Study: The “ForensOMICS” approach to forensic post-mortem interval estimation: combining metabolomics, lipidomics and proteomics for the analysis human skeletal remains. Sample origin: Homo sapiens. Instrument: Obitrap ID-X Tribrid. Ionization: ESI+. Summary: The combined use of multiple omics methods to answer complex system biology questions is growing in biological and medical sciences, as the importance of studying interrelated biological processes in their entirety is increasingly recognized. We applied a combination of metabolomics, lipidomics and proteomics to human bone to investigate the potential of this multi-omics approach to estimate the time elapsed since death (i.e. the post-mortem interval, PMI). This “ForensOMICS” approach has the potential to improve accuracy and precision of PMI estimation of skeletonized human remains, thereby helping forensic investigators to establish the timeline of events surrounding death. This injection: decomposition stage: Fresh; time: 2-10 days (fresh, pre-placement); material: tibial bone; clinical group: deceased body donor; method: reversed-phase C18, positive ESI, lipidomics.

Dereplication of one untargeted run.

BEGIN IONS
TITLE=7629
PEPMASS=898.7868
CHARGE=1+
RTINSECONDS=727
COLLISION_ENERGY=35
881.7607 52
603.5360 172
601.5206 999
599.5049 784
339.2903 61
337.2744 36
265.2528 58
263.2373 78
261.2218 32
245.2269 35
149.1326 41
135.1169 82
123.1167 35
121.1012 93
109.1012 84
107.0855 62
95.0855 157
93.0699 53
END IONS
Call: Level 3: TG 54:5 | C57H100O6 | [M+NH4]+. Only the total of carbons and double bonds is known.
Peak formulas, by exact mass: 93.0699 = C7H9+ | 95.0855 = C7H11+ | 107.0855 = C8H11+ | 109.1012 = C8H13+ | 121.1012 = C9H13+ | 135.1169 = C10H15+ | 149.1326 = C11H17+ | 263.2373 = C18H31O+ | 265.2528 = C18H33O+ | 339.2903 = C21H39O3+ | 599.5049 = C39H67O4+ | 601.5206 = C39H69O4+ | 603.5360 = C39H71O4+ | 881.7607 = C57H101O6+ loss of NH3

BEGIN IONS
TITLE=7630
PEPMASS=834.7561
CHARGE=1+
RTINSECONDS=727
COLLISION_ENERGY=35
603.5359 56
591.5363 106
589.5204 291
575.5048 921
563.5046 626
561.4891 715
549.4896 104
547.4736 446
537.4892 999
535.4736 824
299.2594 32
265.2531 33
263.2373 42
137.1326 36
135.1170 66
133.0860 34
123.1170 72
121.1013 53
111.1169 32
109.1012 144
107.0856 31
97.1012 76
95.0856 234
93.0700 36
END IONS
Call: Level 3: TG 49:2 | C52H96O6 | [M+NH4]+.
Peak formulas, by exact mass: 95.0856 = C7H11+ | 97.1012 = C7H13+ | 109.1012 = C8H13+ | 121.1013 = C9H13+ | 123.1170 = C9H15+ | 135.1170 = C10H15+ | 263.2373 = C18H31O+ | 535.4736 = C34H63O4+ | 537.4892 = C34H65O4+ | 547.4736 = C35H63O4+ | 549.4896 = C35H65O4+ | 561.4891 = C36H65O4+ | 563.5046 = C36H67O4+ | 575.5048 = C37H67O4+ | 589.5204 = C38H69O4+ | 591.5363 = C38H71O4+ | 603.5359 = C39H71O4+

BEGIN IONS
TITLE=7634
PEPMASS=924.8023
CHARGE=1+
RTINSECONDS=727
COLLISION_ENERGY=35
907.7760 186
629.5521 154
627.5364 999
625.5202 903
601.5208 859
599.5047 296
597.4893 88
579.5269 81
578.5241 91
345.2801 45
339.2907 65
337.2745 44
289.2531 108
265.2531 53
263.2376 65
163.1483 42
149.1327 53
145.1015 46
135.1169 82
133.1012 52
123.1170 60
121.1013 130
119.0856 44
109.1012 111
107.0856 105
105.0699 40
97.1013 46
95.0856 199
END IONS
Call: [M+NH4]+ of TG 56:6, C59H102O6 (rule-based lipid annotation).
Peak formulas, by exact mass: 95.0856 = C7H11+ | 97.1013 = C7H13+ | 107.0856 = C8H11+ | 109.1012 = C8H13+ | 119.0856 = C9H11+ | 121.1013 = C9H13+ | 123.1170 = C9H15+ | 135.1169 = C10H15+ | 145.1015 = C11H13+ | 149.1327 = C11H17+ | 163.1483 = C12H19+ | 263.2376 = C18H31O+ | 265.2531 = C18H33O+ | 289.2531 = C20H33O+ | 337.2745 = C21H37O3+ | 339.2907 = C21H39O3+ | 345.2801 = C23H37O2+ | 597.4893 = C39H65O4+ | 599.5047 = C39H67O4+ | 601.5208 = C39H69O4+ | 625.5202 = C41H69O4+ | 627.5364 = C41H71O4+ | 629.5521 = C41H73O4+ | 907.7760 = C59H103O6+ loss of NH3

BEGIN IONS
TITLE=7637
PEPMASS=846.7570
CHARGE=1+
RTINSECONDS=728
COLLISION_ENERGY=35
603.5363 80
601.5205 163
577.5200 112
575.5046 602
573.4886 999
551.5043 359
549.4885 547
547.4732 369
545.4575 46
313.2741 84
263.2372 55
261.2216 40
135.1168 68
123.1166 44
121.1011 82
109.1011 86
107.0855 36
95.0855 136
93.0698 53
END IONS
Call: [M+NH4]+ of TG 50:3, C53H96O6 (rule-based lipid annotation).
Peak formulas, by exact mass: 93.0698 = C7H9+ | 95.0855 = C7H11+ | 109.1011 = C8H13+ | 121.1011 = C9H13+ | 123.1166 = C9H15+ | 135.1168 = C10H15+ | 261.2216 = C18H29O+ | 263.2372 = C18H31O+ | 313.2741 = C19H37O3+ | 545.4575 = C35H61O4+ | 547.4732 = C35H63O4+ | 549.4885 = C35H65O4+ | 551.5043 = C35H67O4+ | 573.4886 = C37H65O4+ | 575.5046 = C37H67O4+ | 577.5200 = C37H69O4+ | 601.5205 = C39H69O4+ | 603.5363 = C39H71O4+

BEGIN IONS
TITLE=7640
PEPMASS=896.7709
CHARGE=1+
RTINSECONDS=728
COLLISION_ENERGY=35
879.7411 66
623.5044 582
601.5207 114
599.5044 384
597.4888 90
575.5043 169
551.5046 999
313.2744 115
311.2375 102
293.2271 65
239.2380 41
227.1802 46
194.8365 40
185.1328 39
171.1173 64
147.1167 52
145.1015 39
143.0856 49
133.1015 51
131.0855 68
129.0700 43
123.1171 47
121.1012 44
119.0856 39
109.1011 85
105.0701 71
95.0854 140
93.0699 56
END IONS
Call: triacylglycerol; TG 54:6; C57H98O6; [M+NH4]+. Only the total of carbons and double bonds is known.
Peak formulas, by exact mass: 93.0699 = C7H9+ | 95.0854 = C7H11+ | 105.0701 = C8H9+ | 109.1011 = C8H13+ | 121.1012 = C9H13+ | 123.1171 = C9H15+ | 129.0700 = C10H9+ | 131.0855 = C10H11+ | 143.0856 = C11H11+ | 147.1167 = C11H15+ | 171.1173 = C13H15+ | 227.1802 = C17H23+ | 239.2380 = C16H31O+ | 293.2271 = C22H29+ | 311.2375 = C22H31O+ | 313.2744 = C19H37O3+ | 551.5046 = C35H67O4+ | 575.5043 = C37H67O4+ | 597.4888 = C39H65O4+ | 599.5044 = C39H67O4+ | 601.5207 = C39H69O4+ | 623.5044 = C41H67O4+ | 879.7411 = C57H99O6+ loss of NH3

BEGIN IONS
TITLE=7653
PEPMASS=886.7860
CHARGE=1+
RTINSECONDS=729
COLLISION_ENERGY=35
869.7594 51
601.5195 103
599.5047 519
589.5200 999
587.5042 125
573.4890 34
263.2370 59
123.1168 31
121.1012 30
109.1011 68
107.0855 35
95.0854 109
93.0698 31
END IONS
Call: triacylglycerol; TG 53:4; C56H100O6; [M+NH4]+.
Peak formulas, by exact mass: 95.0854 = C7H11+ | 109.1011 = C8H13+ | 263.2370 = C18H31O+ | 587.5042 = C38H67O4+ | 589.5200 = C38H69O4+ | 599.5047 = C39H67O4+ | 601.5195 = C39H69O4+ | 869.7594 = C56H101O6+ loss of NH3

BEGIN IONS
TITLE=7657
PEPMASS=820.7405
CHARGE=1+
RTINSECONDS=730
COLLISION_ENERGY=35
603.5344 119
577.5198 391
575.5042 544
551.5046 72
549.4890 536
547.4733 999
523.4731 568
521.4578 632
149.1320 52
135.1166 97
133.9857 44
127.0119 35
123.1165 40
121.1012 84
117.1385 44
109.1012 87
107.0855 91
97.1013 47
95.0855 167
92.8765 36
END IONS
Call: Level 3: TG 48:2 | C51H94O6 | [M+NH4]+.
Peak formulas, by exact mass: 95.0855 = C7H11+ | 97.1013 = C7H13+ | 107.0855 = C8H11+ | 109.1012 = C8H13+ | 121.1012 = C9H13+ | 135.1166 = C10H15+ | 149.1320 = C11H17+ | 521.4578 = C33H61O4+ | 523.4731 = C33H63O4+ | 547.4733 = C35H63O4+ | 549.4890 = C35H65O4+ | 551.5046 = C35H67O4+ | 575.5042 = C37H67O4+ | 577.5198 = C37H69O4+ | 603.5344 = C39H71O4+

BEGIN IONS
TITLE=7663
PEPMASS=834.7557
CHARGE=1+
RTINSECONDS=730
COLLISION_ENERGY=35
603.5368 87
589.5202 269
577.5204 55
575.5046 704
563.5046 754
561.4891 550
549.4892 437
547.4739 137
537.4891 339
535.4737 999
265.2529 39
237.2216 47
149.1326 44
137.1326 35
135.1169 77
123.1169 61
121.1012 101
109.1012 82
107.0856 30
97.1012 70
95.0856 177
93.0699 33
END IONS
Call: Lipid: TG 49:2 (C52H96O6, [M+NH4]+). Sum composition; the individual chains are not resolved.
Peak formulas, by exact mass: 95.0856 = C7H11+ | 97.1012 = C7H13+ | 109.1012 = C8H13+ | 121.1012 = C9H13+ | 123.1169 = C9H15+ | 135.1169 = C10H15+ | 149.1326 = C11H17+ | 237.2216 = C16H29O+ | 535.4737 = C34H63O4+ | 537.4891 = C34H65O4+ | 547.4739 = C35H63O4+ | 549.4892 = C35H65O4+ | 561.4891 = C36H65O4+ | 563.5046 = C36H67O4+ | 575.5046 = C37H67O4+ | 577.5204 = C37H69O4+ | 589.5202 = C38H69O4+ | 603.5368 = C39H71O4+

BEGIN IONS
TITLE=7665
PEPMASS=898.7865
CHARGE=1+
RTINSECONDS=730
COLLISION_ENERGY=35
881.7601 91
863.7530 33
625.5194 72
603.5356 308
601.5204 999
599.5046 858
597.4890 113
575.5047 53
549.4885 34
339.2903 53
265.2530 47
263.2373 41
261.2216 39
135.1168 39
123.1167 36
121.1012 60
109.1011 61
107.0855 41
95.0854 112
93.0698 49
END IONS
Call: triacylglycerol; TG 54:5; C57H100O6; [M+NH4]+. Sum composition; the individual chains are not resolved.
Peak formulas, by exact mass: 93.0698 = C7H9+ | 95.0854 = C7H11+ | 107.0855 = C8H11+ | 109.1011 = C8H13+ | 121.1012 = C9H13+ | 263.2373 = C18H31O+ | 265.2530 = C18H33O+ | 339.2903 = C21H39O3+ | 575.5047 = C37H67O4+ | 597.4890 = C39H65O4+ | 599.5046 = C39H67O4+ | 601.5204 = C39H69O4+ | 603.5356 = C39H71O4+ | 625.5194 = C41H69O4+ | 881.7601 = C57H101O6+ loss of NH3

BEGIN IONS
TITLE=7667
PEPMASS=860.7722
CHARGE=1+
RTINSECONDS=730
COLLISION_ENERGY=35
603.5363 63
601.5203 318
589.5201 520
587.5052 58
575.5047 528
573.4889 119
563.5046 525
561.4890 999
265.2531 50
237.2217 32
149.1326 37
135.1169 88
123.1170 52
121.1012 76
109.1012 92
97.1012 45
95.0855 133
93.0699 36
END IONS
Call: Lipid: TG 51:3 (C54H98O6, [M+NH4]+).
Peak formulas, by exact mass: 95.0855 = C7H11+ | 97.1012 = C7H13+ | 109.1012 = C8H13+ | 121.1012 = C9H13+ | 123.1170 = C9H15+ | 135.1169 = C10H15+ | 265.2531 = C18H33O+ | 561.4890 = C36H65O4+ | 563.5046 = C36H67O4+ | 573.4889 = C37H65O4+ | 575.5047 = C37H67O4+ | 587.5052 = C38H67O4+ | 589.5201 = C38H69O4+ | 601.5203 = C39H69O4+ | 603.5363 = C39H71O4+

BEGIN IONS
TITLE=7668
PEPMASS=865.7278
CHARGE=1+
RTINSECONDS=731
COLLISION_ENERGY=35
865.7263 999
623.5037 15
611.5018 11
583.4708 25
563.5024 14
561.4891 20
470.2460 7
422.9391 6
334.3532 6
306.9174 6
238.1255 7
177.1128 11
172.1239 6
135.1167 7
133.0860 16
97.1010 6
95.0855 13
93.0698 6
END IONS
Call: Ion formula probably C54H98NaO6+.
Peak formulas, by exact mass: 93.0698 = C7H9+ | 95.0855 = C7H11+ | 97.1010 = C7H13+ | 135.1167 = C10H15+ | 172.1239 = C13H16+• | 561.4891 = C36H65O4+ | 623.5037 = C39H68NaO4+ | 865.7263 = C54H98NaO6+ precursor

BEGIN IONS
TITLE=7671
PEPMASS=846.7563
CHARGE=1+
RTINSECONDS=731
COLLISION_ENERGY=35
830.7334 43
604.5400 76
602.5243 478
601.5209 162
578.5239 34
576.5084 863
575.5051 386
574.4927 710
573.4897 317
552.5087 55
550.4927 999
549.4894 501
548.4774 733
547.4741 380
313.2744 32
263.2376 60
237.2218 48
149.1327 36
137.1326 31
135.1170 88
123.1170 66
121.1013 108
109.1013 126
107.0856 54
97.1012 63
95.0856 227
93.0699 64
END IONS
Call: Level 3: TG 50:3 | C53H96O6 | [M+NH4]+. Sum composition; the individual chains are not resolved.
Peak formulas, by exact mass: 93.0699 = C7H9+ | 95.0856 = C7H11+ | 97.1012 = C7H13+ | 107.0856 = C8H11+ | 109.1013 = C8H13+ | 121.1013 = C9H13+ | 123.1170 = C9H15+ | 135.1170 = C10H15+ | 237.2218 = C16H29O+ | 263.2376 = C18H31O+ | 547.4741 = C35H63O4+ | 549.4894 = C35H65O4+ | 573.4897 = C37H65O4+ | 575.5051 = C37H67O4+ | 601.5209 = C39H69O4+

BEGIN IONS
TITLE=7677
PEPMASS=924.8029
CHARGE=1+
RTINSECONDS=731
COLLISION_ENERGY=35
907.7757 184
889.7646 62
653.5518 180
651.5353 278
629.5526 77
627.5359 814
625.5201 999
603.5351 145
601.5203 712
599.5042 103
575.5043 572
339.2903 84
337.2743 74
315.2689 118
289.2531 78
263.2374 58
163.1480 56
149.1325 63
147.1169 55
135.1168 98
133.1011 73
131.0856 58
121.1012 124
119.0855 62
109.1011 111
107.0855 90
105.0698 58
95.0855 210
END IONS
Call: [M+NH4]+ of TG 56:6, C59H102O6 (rule-based lipid annotation).
Peak formulas, by exact mass: 95.0855 = C7H11+ | 105.0698 = C8H9+ | 107.0855 = C8H11+ | 109.1011 = C8H13+ | 119.0855 = C9H11+ | 121.1012 = C9H13+ | 131.0856 = C10H11+ | 135.1168 = C10H15+ | 147.1169 = C11H15+ | 149.1325 = C11H17+ | 163.1480 = C12H19+ | 263.2374 = C18H31O+ | 289.2531 = C20H33O+ | 315.2689 = C22H35O+ | 337.2743 = C21H37O3+ | 339.2903 = C21H39O3+ | 575.5043 = C37H67O4+ | 599.5042 = C39H67O4+ | 601.5203 = C39H69O4+ | 603.5351 = C39H71O4+ | 625.5201 = C41H69O4+ | 627.5359 = C41H71O4+ | 629.5526 = C41H73O4+ | 651.5353 = C43H71O4+ | 653.5518 = C43H73O4+ | 889.7646 = C59H101O5+ loss of H2O + NH3 | 907.7757 = C59H103O6+ loss of NH3

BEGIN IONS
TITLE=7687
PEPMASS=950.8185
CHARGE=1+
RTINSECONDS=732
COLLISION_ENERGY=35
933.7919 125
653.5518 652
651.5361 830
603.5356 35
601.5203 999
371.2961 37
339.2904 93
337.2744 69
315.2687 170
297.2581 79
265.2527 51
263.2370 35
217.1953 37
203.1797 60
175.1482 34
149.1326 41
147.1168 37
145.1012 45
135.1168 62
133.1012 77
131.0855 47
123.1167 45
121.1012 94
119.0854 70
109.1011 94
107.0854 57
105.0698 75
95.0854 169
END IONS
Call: triacylglycerol; TG 58:7; C61H104O6; [M+NH4]+. Only the total of carbons and double bonds is known.
Peak formulas, by exact mass: 95.0854 = C7H11+ | 105.0698 = C8H9+ | 107.0854 = C8H11+ | 109.1011 = C8H13+ | 119.0854 = C9H11+ | 121.1012 = C9H13+ | 123.1167 = C9H15+ | 131.0855 = C10H11+ | 135.1168 = C10H15+ | 145.1012 = C11H13+ | 149.1326 = C11H17+ | 203.1797 = C15H23+ | 265.2527 = C18H33O+ | 297.2581 = C22H33+ | 315.2687 = C22H35O+ | 337.2744 = C21H37O3+ | 339.2904 = C21H39O3+ | 601.5203 = C39H69O4+ | 651.5361 = C43H71O4+ | 653.5518 = C43H73O4+ | 933.7919 = C61H105O6+ loss of NH3

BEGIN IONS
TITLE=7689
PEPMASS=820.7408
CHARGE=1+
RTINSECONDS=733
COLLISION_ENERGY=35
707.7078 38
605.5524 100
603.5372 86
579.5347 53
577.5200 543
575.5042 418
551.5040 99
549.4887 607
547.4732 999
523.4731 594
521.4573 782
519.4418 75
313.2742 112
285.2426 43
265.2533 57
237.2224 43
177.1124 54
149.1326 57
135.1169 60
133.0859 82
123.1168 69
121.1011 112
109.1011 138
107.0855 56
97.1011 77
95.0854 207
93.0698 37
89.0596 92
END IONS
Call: Level 3: TG 48:2 | C51H94O6 | [M+NH4]+. Sum composition; the individual chains are not resolved.
Peak formulas, by exact mass: 95.0854 = C7H11+ | 97.1011 = C7H13+ | 107.0855 = C8H11+ | 109.1011 = C8H13+ | 121.1011 = C9H13+ | 123.1168 = C9H15+ | 135.1169 = C10H15+ | 149.1326 = C11H17+ | 237.2224 = C16H29O+ | 265.2533 = C18H33O+ | 285.2426 = C17H33O3+ | 313.2742 = C19H37O3+ | 519.4418 = C33H59O4+ | 521.4573 = C33H61O4+ | 523.4731 = C33H63O4+ | 547.4732 = C35H63O4+ | 549.4887 = C35H65O4+ | 551.5040 = C35H67O4+ | 575.5042 = C37H67O4+ | 577.5200 = C37H69O4+ | 579.5347 = C37H71O4+ | 603.5372 = C39H71O4+ | 605.5524 = C39H73O4+

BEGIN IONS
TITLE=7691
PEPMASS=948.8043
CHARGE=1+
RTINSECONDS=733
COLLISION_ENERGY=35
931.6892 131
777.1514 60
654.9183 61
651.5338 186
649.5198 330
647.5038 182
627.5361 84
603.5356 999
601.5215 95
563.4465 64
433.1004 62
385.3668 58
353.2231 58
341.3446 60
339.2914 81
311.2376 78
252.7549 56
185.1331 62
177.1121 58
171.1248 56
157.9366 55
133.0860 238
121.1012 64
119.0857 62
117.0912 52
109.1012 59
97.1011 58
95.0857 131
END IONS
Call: Ion C61H106NO6+, likely [M+NH4]+ of C61H102O6; structure open.
Peak formulas, by exact mass: 95.0857 = C7H11+ | 97.1011 = C7H13+ | 109.1012 = C8H13+ | 117.0912 = C6H13O2+ | 119.0857 = C9H11+ | 121.1012 = C9H13+ | 185.1331 = C14H17+ | 311.2376 = C22H31O+ | 385.3668 = C24H49O3+ | 563.4465 = C38H59O3+ | 603.5356 = C39H71O4+ | 627.5361 = C41H71O4+ | 647.5038 = C43H67O4+ | 649.5198 = C43H69O4+ | 651.5338 = C43H71O4+

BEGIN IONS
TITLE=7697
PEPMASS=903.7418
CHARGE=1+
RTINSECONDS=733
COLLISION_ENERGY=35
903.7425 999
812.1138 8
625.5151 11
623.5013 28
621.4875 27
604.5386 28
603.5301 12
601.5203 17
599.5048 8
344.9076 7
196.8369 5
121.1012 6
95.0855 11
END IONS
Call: Ion C57H100NaO6+, likely [M+Na]+ of C57H100O6; structure open. Class: Glycerolipids.
Peak formulas, by exact mass: 95.0855 = C7H11+ | 121.1012 = C9H13+ | 599.5048 = C39H67O4+ | 601.5203 = C39H69O4+ | 625.5151 = C39H70NaO4+ | 903.7425 = C57H100NaO6+ precursor

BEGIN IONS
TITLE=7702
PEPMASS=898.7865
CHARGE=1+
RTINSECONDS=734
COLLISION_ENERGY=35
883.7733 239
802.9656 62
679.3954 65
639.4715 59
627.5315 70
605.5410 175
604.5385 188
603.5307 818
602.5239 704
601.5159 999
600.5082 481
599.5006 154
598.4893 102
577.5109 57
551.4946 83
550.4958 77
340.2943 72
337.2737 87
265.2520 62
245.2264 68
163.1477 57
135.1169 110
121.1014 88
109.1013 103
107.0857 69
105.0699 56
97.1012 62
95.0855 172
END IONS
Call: triacylglycerol; TG 54:5; C57H100O6; [M+NH4]+. Sum composition; the individual chains are not resolved.
Peak formulas, by exact mass: 95.0855 = C7H11+ | 97.1012 = C7H13+ | 105.0699 = C8H9+ | 107.0857 = C8H11+ | 109.1013 = C8H13+ | 121.1014 = C9H13+ | 135.1169 = C10H15+ | 163.1477 = C12H19+ | 245.2264 = C18H29+ | 265.2520 = C18H33O+ | 337.2737 = C21H37O3+

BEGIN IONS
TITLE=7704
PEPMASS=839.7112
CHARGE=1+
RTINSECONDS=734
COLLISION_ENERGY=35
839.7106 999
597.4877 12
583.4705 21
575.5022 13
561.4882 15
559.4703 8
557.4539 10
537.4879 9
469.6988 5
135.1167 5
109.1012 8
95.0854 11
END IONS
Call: Ion C52H96NaO6+, likely [M+Na]+ of C52H96O6; structure open.
Peak formulas, by exact mass: 95.0854 = C7H11+ | 109.1012 = C8H13+ | 135.1167 = C10H15+ | 537.4879 = C34H65O4+ | 557.4539 = C34H62NaO4+ | 561.4882 = C36H65O4+ | 583.4705 = C36H64NaO4+ | 597.4877 = C37H66NaO4+ | 839.7106 = C52H96NaO6+ precursor

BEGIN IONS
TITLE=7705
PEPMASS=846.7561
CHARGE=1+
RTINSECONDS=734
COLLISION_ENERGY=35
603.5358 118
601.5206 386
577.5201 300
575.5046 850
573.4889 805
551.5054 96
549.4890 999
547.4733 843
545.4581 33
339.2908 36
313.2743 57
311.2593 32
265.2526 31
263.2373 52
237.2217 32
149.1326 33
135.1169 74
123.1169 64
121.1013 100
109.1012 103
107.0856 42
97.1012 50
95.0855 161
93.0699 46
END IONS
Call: triacylglycerol; TG 50:3; C53H96O6; [M+NH4]+.
Peak formulas, by exact mass: 93.0699 = C7H9+ | 95.0855 = C7H11+ | 97.1012 = C7H13+ | 107.0856 = C8H11+ | 109.1012 = C8H13+ | 121.1013 = C9H13+ | 123.1169 = C9H15+ | 135.1169 = C10H15+ | 263.2373 = C18H31O+ | 313.2743 = C19H37O3+ | 547.4733 = C35H63O4+ | 549.4890 = C35H65O4+ | 551.5054 = C35H67O4+ | 573.4889 = C37H65O4+ | 575.5046 = C37H67O4+ | 577.5201 = C37H69O4+ | 601.5206 = C39H69O4+ | 603.5358 = C39H71O4+

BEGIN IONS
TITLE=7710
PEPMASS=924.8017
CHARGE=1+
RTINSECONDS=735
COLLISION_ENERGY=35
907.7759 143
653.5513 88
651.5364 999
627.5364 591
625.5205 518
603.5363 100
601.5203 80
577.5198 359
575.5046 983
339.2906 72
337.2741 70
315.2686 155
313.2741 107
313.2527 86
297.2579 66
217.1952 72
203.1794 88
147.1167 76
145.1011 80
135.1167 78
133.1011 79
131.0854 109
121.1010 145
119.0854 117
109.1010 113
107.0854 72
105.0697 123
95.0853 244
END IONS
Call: [M+NH4]+ of TG 56:6, C59H102O6 (rule-based lipid annotation). Only the total of carbons and double bonds is known.
Peak formulas, by exact mass: 95.0853 = C7H11+ | 105.0697 = C8H9+ | 107.0854 = C8H11+ | 109.1010 = C8H13+ | 119.0854 = C9H11+ | 121.1010 = C9H13+ | 131.0854 = C10H11+ | 135.1167 = C10H15+ | 145.1011 = C11H13+ | 147.1167 = C11H15+ | 203.1794 = C15H23+ | 217.1952 = C16H25+ | 297.2579 = C22H33+ | 313.2527 = C22H33O+ | 313.2741 = C19H37O3+ | 315.2686 = C22H35O+ | 337.2741 = C21H37O3+ | 339.2906 = C21H39O3+ | 575.5046 = C37H67O4+ | 577.5198 = C37H69O4+ | 601.5203 = C39H69O4+ | 603.5363 = C39H71O4+ | 625.5205 = C41H69O4+ | 627.5364 = C41H71O4+ | 651.5364 = C43H71O4+ | 653.5513 = C43H73O4+ | 907.7759 = C59H103O6+ loss of NH3

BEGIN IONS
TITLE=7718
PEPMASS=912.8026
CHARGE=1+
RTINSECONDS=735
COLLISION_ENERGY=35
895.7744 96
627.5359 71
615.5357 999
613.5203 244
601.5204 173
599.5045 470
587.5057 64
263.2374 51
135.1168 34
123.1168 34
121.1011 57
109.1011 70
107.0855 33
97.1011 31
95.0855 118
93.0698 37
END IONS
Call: [M+NH4]+ of TG 55:5, C58H102O6 (rule-based lipid annotation).
Peak formulas, by exact mass: 95.0855 = C7H11+ | 109.1011 = C8H13+ | 121.1011 = C9H13+ | 263.2374 = C18H31O+ | 587.5057 = C38H67O4+ | 599.5045 = C39H67O4+ | 601.5204 = C39H69O4+ | 613.5203 = C40H69O4+ | 615.5357 = C40H71O4+ | 627.5359 = C41H71O4+ | 895.7744 = C58H103O6+ loss of NH3
